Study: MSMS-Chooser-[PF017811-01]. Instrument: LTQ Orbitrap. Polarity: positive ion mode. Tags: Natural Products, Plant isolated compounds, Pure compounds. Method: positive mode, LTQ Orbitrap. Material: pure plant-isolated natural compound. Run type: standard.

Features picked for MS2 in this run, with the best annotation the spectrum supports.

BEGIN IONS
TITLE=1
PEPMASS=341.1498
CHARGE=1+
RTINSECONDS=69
92.0110 27
130.0651 195 C9H8N+
132.0803 24
146.0600 230 C9H8NO+
148.0391 676 C8H6NO2+
158.0595 94 C10H8NO+
166.0857 174 C9H12NO2+
176.0705 441 C10H10NO2+
341.1492 999 C19H21N2O4+ (precursor)
END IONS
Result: Ion formula C19H21N2O4+; adduct and structure open. Estimated probability 1.00.

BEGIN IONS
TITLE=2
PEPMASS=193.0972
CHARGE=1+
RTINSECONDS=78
55.0185 189 C3H3O+
62.0191 48
79.0214 40
84.9600 74
94.0652 287 C6H8N+
100.0393 959 C4H6NO2+
106.0648 45 C7H8N+
130.0650 379 C9H8N+
136.0755 105 C8H10NO+
148.0754 999 C9H10NO+
193.0968 35 C10H13N2O2+ (precursor)
END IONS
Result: Ion formula C10H13N2O2+; adduct and structure open. Estimated probability 0.99.
Candidates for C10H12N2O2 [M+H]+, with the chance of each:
N-[3-(2-aminophenyl)-3-oxopropyl]formamide, Nc1ccccc1C(=O)CCNC=O, p=27%
N'-phenylbutanediamide, NC(=O)CCC(=O)Nc1ccccc1, p=7%
not listed, p=66%

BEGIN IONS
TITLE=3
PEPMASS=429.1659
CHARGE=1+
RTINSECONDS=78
75.0442 47 C3H7O2+
130.0652 102 C9H8N+
146.0598 126 C9H8NO+
148.0388 414 C8H6NO2+
158.0598 85 C10H8NO+
176.0705 145 C10H10NO2+
215.8313 68
254.1026 165 C12H16NO5+
265.0935 63 C13H15NO5+•
429.1654 999 C22H25N2O7+ (precursor)
END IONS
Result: Ion formula C22H25N2O7+; adduct and structure open. Estimated probability 0.96.

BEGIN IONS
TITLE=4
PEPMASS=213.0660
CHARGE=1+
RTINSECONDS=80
167.0601 105 C11H7N2+
185.0707 884 C11H9N2O+
213.0655 999 C12H9N2O2+ (precursor)
END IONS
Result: Likely formula C12H8N2O2 ([M+H]+, ion C12H9N2O2+). Estimated probability 0.99.
Candidates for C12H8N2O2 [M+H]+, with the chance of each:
9H-pyrido[3,4-b]indole-3-carboxylic acid, O=C(O)c1cc2c(cn1)[nH]c1ccccc12, p=24%
1,6-Phenazinediol, O=c1cccc2[nH]c3c(O)cccc3nc1-2, p=5%
not listed, p=71%

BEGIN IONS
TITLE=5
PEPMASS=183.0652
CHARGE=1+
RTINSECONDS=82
95.0495 51 C6H7O+
113.9636 91
151.0383 33
169.0492 999 C8H9O4+
183.0651 190 C9H11O4+ (precursor)
END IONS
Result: Likely formula C9H10O4 ([M+H]+, ion C9H11O4+). Estimated probability 0.91.
Candidates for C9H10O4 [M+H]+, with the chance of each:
methyl 2-ethyl-4-oxopyran-3-carboxylate, CCc1occc(=O)c1C(=O)OC, p=4%
methyl 2,3-dihydroxy-4-methylbenzoate, COC(=O)c1ccc(C)c(O)c1O, p=3%
COC(=O)c1c(C)cc(C)oc1=O (in silico), p=3%
not listed, p=90%

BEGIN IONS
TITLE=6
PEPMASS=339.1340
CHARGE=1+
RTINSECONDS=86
74.9495 18
99.9436 18
175.8805 18
223.0858 79 C14H11N2O+
251.0809 595 C15H11N2O2+
251.1193 24
263.1173 30 C17H15N2O+
279.1123 63 C17H15N2O2+
280.1202 254 C17H16N2O2+•
339.1334 999 C19H19N2O4+ (precursor)
END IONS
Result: Likely formula C19H18N2O4 ([M+H]+, ion C19H19N2O4+). Estimated probability 0.77.

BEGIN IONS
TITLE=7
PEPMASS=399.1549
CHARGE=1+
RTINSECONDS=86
104.9012 40
113.9233 55
128.9543 42
155.0199 41
235.0854 90 C15H11N2O+
265.1328 999 C17H17N2O+
353.1478 56 C20H21N2O4+
381.1460 271 C21H21N2O5+
399.1556 590 C21H23N2O6+ (precursor)
END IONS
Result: Best ion formula, uncertain: C21H23N2O6+. Estimated probability 0.89.

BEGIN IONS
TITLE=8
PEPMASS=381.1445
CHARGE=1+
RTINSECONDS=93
185.0706 113 C11H9N2O+
206.9000 16
213.0650 26 C12H9N2O2+
249.1024 19 C16H13N2O+
251.1151 19
274.0743 28
275.0805 52 C17H11N2O2+
275.1171 318 C18H15N2O+
275.1467 18
277.1330 117 C18H17N2O+
279.1126 79 C17H15N2O2+
303.1122 221 C19H15N2O2+
321.1229 62 C19H17N2O3+
331.1085 136 C20H15N2O3+
335.1386 216 C20H19N2O3+
349.1169 83 C20H17N2O4+
363.1324 64 C21H19N2O4+
381.1436 999 C21H21N2O5+ (precursor)
END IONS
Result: Likely formula C21H20N2O5 ([M+H]+, ion C21H21N2O5+). Estimated probability 0.97.

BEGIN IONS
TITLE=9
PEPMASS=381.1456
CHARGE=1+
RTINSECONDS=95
185.0709 76 C11H9N2O+
213.0647 20 C12H9N2O2+
248.0929 22 C13H14NO4+
251.1161 13
275.0821 38 C17H11N2O2+
275.1173 245 C18H15N2O+
275.1475 16
277.1329 109 C18H17N2O+
279.1118 70 C17H15N2O2+
303.1121 198 C19H15N2O2+
305.1274 14 C19H17N2O2+
321.1216 44 C19H17N2O3+
331.1073 106 C20H15N2O3+
335.1385 187 C20H19N2O3+
337.1539 16 C20H21N2O3+
349.1187 52 C20H17N2O4+
363.1337 79 C21H19N2O4+
381.1438 999 C21H21N2O5+ (precursor)
END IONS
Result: Likely formula C21H20N2O5 ([M+H]+, ion C21H21N2O5+). Estimated probability 0.97.

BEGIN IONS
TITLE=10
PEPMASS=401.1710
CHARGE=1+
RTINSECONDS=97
117.8763 53
160.0755 82 C10H10NO+
167.0712 81 C9H11O3+
237.1025 168 C15H13N2O+
249.1389 110 C17H17N2+
251.1550 76 C17H19N2+
257.1196 70
267.1495 999 C17H19N2O+
341.1848 122
355.1656 131 C20H23N2O4+
365.1489 76 C21H21N2O4+
383.1593 265 C21H23N2O5+
401.1685 841 C21H25N2O6+ (precursor)
END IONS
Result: Best ion formula, uncertain: C21H25N2O6+. Estimated probability 0.78.

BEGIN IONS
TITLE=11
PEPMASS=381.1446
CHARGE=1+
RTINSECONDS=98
178.0858 16 C10H12NO2+
185.0708 83 C11H9N2O+
213.0662 35 C12H9N2O2+
247.0856 21 C16H11N2O+
247.1219 14 C17H15N2+
251.1177 18 C16H15N2O+
274.0741 14
275.0836 25
275.1172 239 C18H15N2O+
277.1325 93 C18H17N2O+
279.1125 77 C17H15N2O2+
303.1123 190 C19H15N2O2+
321.1231 46 C19H17N2O3+
331.1071 165 C20H15N2O3+
335.1382 280 C20H19N2O3+
349.1181 111 C20H17N2O4+
363.1339 111 C21H19N2O4+
381.1440 999 C21H21N2O5+ (precursor)
END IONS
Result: Likely formula C21H20N2O5 ([M+H]+, ion C21H21N2O5+). Estimated probability 0.97.

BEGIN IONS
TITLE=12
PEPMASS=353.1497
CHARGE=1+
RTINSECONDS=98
75.8719 20
106.0236 28
169.0759 52 C11H9N2+
207.0913 216 C14H11N2+
223.0858 134 C14H11N2O+
251.0807 170 C15H11N2O2+
251.1171 53 C16H15N2O+
279.1129 260 C17H15N2O2+
280.1210 83 C17H16N2O2+•
283.2219 29
353.1494 999 C20H21N2O4+ (precursor)
END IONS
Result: Likely formula C20H20N2O4 ([M+H]+, ion C20H21N2O4+). Estimated probability 0.93.

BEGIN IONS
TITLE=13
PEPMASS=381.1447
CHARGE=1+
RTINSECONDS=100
167.0599 24 C11H7N2+
178.0856 88 C10H12NO2+
185.0703 116 C11H9N2O+
213.0645 26
247.0867 39 C16H11N2O+
275.0840 39
275.1174 347 C18H15N2O+
277.1319 92
279.1120 56 C17H15N2O2+
303.1121 270 C19H15N2O2+
305.1295 22 C19H17N2O2+
321.1225 42 C19H17N2O3+
331.1069 161 C20H15N2O3+
335.1388 338 C20H19N2O3+
337.1527 26
349.1176 112 C20H17N2O4+
363.1343 123 C21H19N2O4+
381.1437 999 C21H21N2O5+ (precursor)
END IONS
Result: Likely formula C21H20N2O5 ([M+H]+, ion C21H21N2O5+). Estimated probability 0.96.

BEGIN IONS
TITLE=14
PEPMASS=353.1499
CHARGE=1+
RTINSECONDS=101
223.0856 157 C14H11N2O+
230.2589 33
251.0802 215 C15H11N2O2+
251.1171 40 C16H15N2O+
260.1480 34
279.1118 206 C17H15N2O2+
353.1490 999 C20H21N2O4+ (precursor)
END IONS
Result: Likely formula C20H20N2O4 ([M+H]+, ion C20H21N2O4+). Estimated probability 0.95.

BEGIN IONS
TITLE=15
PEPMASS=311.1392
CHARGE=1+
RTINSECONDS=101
54.0115 22
74.0755 30
77.0136 27 C4HN2+
185.0702 47 C11H9N2O+
223.0859 100 C14H11N2O+
251.1178 456 C16H15N2O+
252.2729 31
311.1385 999 C18H19N2O3+ (precursor)
END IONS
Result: Ion formula C18H19N2O3+; adduct and structure open. Estimated probability 0.91.
Candidates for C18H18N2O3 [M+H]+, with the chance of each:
Orantinib, Cc1[nH]c(C=C2C(O)=Nc3ccccc32)c(C)c1CCC(=O)O, p=50%
not listed, p=50%

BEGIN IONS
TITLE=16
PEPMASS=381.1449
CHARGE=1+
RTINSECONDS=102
185.0704 100 C11H9N2O+
223.0859 66 C14H11N2O+
251.1172 45 C16H15N2O+
261.1022 27 C17H13N2O+
275.0818 43 C17H11N2O2+
275.1175 276 C18H15N2O+
277.1337 62 C18H17N2O+
279.1112 61 C17H15N2O2+
291.1487 62 C19H19N2O+
303.1121 216 C19H15N2O2+
304.1194 26 C16H18NO5+
319.1435 59 C20H19N2O2+
321.1221 26 C19H17N2O3+
331.1076 160 C20H15N2O3+
335.1387 277 C20H19N2O3+
349.1190 107 C20H17N2O4+
363.1330 145 C21H19N2O4+
381.1442 999 C21H21N2O5+ (precursor)
END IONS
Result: Ion formula C21H21N2O5+; adduct and structure open. Estimated probability 1.00.

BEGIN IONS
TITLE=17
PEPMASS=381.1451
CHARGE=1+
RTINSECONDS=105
185.0703 176 C11H9N2O+
213.0654 34
247.0853 34
274.0728 56
275.0815 118 C17H11N2O2+
275.1166 733 C18H15N2O+
303.1118 565 C19H15N2O2+
307.1060 34
331.1067 486 C20H15N2O3+
335.1379 999 C20H19N2O3+
349.1169 233 C20H17N2O4+
363.1327 460 C21H19N2O4+
381.1432 970 C21H21N2O5+ (precursor)
END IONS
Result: Ion formula C21H21N2O5+; adduct and structure open. Estimated probability 1.00.

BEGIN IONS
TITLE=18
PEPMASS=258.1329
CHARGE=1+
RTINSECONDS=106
93.0701 44 C7H9+
96.0809 155 C6H10N+
109.0646 35
137.0596 48 C8H9O2+
138.0912 42 C8H12NO+
148.0754 44 C9H10NO+
149.0596 41 C9H9O2+
152.1069 150 C9H14NO+
166.0857 64 C9H12NO2+
169.0857 91 C9H13O3+
176.0706 59 C10H10NO2+
180.1014 88 C10H14NO2+
194.0809 999 C10H12NO3+
198.1121 647 C10H16NO3+
208.0962 84 C11H14NO3+
226.1071 711 C11H16NO4+
258.1328 51 C12H20NO5+ (precursor)
END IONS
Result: Likely formula C12H19NO5 ([M+H]+, ion C12H20NO5+). Estimated probability 0.95.

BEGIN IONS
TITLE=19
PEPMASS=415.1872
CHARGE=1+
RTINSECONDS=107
98.0964 99 C6H12N+
132.0803 159 C9H10N+
139.0385 53 C7H7O3+
139.0750 138 C8H11O2+
144.0802 78 C10H10N+
150.0912 47 C9H12NO+
160.0751 999 C10H10NO+
167.0700 42 C9H11O3+
168.1014 107 C9H14NO2+
169.0484 57
180.1008 110
182.1170 744 C10H16NO2+
224.1274 633 C12H18NO3+
256.1534 459 C13H22NO4+
267.1484 203 C17H19N2O+
383.1581 59 C21H23N2O5+
397.1726 83
415.1835 225 C22H27N2O6+ (precursor)
END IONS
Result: Likely formula C22H26N2O6 ([M+H]+, ion C22H27N2O6+). Estimated probability 0.94.

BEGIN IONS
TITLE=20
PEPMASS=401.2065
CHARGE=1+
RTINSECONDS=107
120.0441 56 C7H6NO+
158.0598 62 C10H8NO+
160.0755 54 C10H10NO+
184.0749 46 C12H10NO+
213.1015 442 C13H13N2O+
249.1373 31
267.1483 659 C17H19N2O+
353.1883 31
383.1954 999 C22H27N2O4+
401.2065 792 C22H29N2O5+ (precursor)
END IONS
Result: Ion formula C22H29N2O5+; adduct and structure open. Estimated probability 0.98.

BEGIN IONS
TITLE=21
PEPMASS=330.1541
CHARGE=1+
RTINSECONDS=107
139.0386 77 C7H7O3+
154.0497 148 C7H8NO3+
166.0859 211 C9H12NO2+
167.0701 980 C9H11O3+
168.1017 100 C9H14NO2+
169.0489 93 C8H9O4+
178.0864 71 C10H12NO2+
206.0810 111
208.0597 74
210.0760 136 C10H12NO4+
220.0964 185 C12H14NO3+
238.1071 999 C12H16NO4+
248.0909 125 C13H14NO4+
252.1228 408 C13H18NO4+
280.1185 290 C14H18NO5+
294.1335 469 C15H20NO5+
298.1277 147 C14H20NO6+
312.1443 417 C15H22NO6+
END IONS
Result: Best ion formula, uncertain: C15H24NO7+. Estimated probability 0.68.

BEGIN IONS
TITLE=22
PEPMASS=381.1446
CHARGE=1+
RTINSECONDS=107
185.0706 165 C11H9N2O+
213.0646 42
274.0724 49
275.0805 102 C17H11N2O2+
275.1169 655 C18H15N2O+
275.1470 35
277.1326 30
303.1118 500 C19H15N2O2+
331.1066 425 C20H15N2O3+
335.1381 950 C20H19N2O3+
349.1170 195 C20H17N2O4+
363.1327 452 C21H19N2O4+
381.1429 999 C21H21N2O5+ (precursor)
END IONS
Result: Ion formula C21H21N2O5+; adduct and structure open. Estimated probability 1.00.

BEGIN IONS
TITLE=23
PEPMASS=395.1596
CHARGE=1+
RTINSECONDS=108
185.0704 70 C11H9N2O+
206.0832 30
223.0860 492 C14H11N2O+
235.1220 28 C16H15N2+
247.1222 26 C17H15N2+
251.1171 225 C16H15N2O+
252.1250 71 C16H16N2O+•
261.1011 21 C17H13N2O+
275.1169 122 C18H15N2O+
285.1024 15
303.1122 170 C19H15N2O2+
335.1354 32
363.1328 194 C21H19N2O4+
395.1590 999 C22H23N2O5+ (precursor)
END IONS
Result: Likely formula C22H22N2O5 ([M+H]+, ion C22H23N2O5+). Estimated probability 0.95.

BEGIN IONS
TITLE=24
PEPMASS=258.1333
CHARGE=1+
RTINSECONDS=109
96.0809 152 C6H10N+
101.9500 96
134.9559 182
135.9570 69
150.9506 77
151.9520 76
152.1068 189 C9H14NO+
152.9516 85
152.9654 110
154.9658 72
166.0865 103 C9H12NO2+
194.0809 999 C10H12NO3+
196.9556 171
197.9736 179
198.1119 576 C10H16NO3+
198.9555 95
208.0973 78 C11H14NO3+
226.1069 778 C11H16NO4+
END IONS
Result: Likely formula C12H19NO5 ([M+H]+, ion C12H20NO5+). Estimated probability 0.94.

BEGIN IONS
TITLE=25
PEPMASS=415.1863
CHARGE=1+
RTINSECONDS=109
75.0445 45 C3H7O2+
130.0650 64 C9H8N+
132.0805 40 C9H10N+
139.0753 70 C8H11O2+
146.0597 71 C9H8NO+
158.0598 201 C10H8NO+
160.0755 353 C10H10NO+
167.0700 196 C9H11O3+
168.1019 37 C9H14NO2+
180.1012 40 C10H14NO2+
182.1171 237 C10H16NO2+
224.1275 268 C12H18NO3+
256.1536 154 C13H22NO4+
267.1479 80 C17H19N2O+
281.1279 137 C17H17N2O2+
311.1020 83 C17H15N2O4+
397.1748 409 C22H25N2O5+
415.1850 999 C22H27N2O6+ (precursor)
END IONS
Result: Ion formula C22H27N2O6+; adduct and structure open. Estimated probability 1.00.

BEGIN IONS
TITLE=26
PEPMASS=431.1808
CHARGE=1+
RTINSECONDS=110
75.0442 172 C3H7O2+
115.0385 121 C5H7O3+
121.0881 348 C8H11N+•
129.0543 152 C6H9O3+
130.0646 195 C9H8N+
148.0394 119 C8H6NO2+
158.0596 999 C10H8NO+
176.0698 370 C10H10NO2+
180.1012 358 C10H14NO2+
208.0961 382 C11H14NO3+
222.1115 186 C12H16NO3+
240.1220 580 C12H18NO4+
268.1174 446 C13H18NO5+
381.1443 130 C21H21N2O5+
395.1971 346
401.2078 120
413.1675 158
413.2073 192
END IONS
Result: Likely formula C22H26N2O7 ([M+H]+, ion C22H27N2O7+). Likely class: Indoles and derivatives. Estimated probability 0.92.

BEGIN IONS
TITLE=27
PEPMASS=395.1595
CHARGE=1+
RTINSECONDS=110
185.0712 31 C11H9N2O+
206.0843 39 C14H10N2+•
223.0863 353 C14H11N2O+
235.1230 19 C16H15N2+
247.1230 22 C17H15N2+
251.1177 167 C16H15N2O+
252.1253 59 C16H16N2O+•
263.1174 20 C17H15N2O+
275.1173 128 C18H15N2O+
279.1123 16 C17H15N2O2+
303.1125 159 C19H15N2O2+
331.1061 20 C20H15N2O3+
335.1383 41 C20H19N2O3+
363.1335 241 C21H19N2O4+
377.1488 13
395.1597 999 C22H23N2O5+ (precursor)
END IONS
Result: Likely formula C22H22N2O5 ([M+H]+, ion C22H23N2O5+). Estimated probability 0.95.

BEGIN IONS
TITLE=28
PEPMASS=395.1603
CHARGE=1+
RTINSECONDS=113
185.0706 63 C11H9N2O+
206.0837 18
223.0861 549 C14H11N2O+
251.1174 222 C16H15N2O+
252.1250 97 C16H16N2O+•
275.1176 69 C18H15N2O+
303.1119 95 C19H15N2O2+
335.1381 27 C20H19N2O3+
363.1331 179 C21H19N2O4+
395.1594 999 C22H23N2O5+ (precursor)
END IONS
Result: Likely formula C22H22N2O5 ([M+H]+, ion C22H23N2O5+). Estimated probability 0.95.

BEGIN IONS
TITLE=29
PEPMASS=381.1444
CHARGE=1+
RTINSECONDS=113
79.0546 46 C6H7+
81.0701 39 C6H9+
97.0649 58 C6H9O+
109.0647 43 C7H9O+
125.0593 131 C7H9O2+
135.0436 35 C8H7O2+
153.0542 33 C8H9O3+
163.0378 45
169.0756 287 C11H9N2+
181.0490 81 C9H9O4+
182.0837 33 C12H10N2+•
275.1173 144 C18H15N2O+
303.1123 105 C19H15N2O2+
331.1068 77 C20H15N2O3+
335.1379 194 C20H19N2O3+
349.1174 70 C20H17N2O4+
363.1343 74 C21H19N2O4+
381.1436 999 C21H21N2O5+ (precursor)
END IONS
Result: Likely formula C21H20N2O5 ([M+H]+, ion C21H21N2O5+). Estimated probability 0.86.
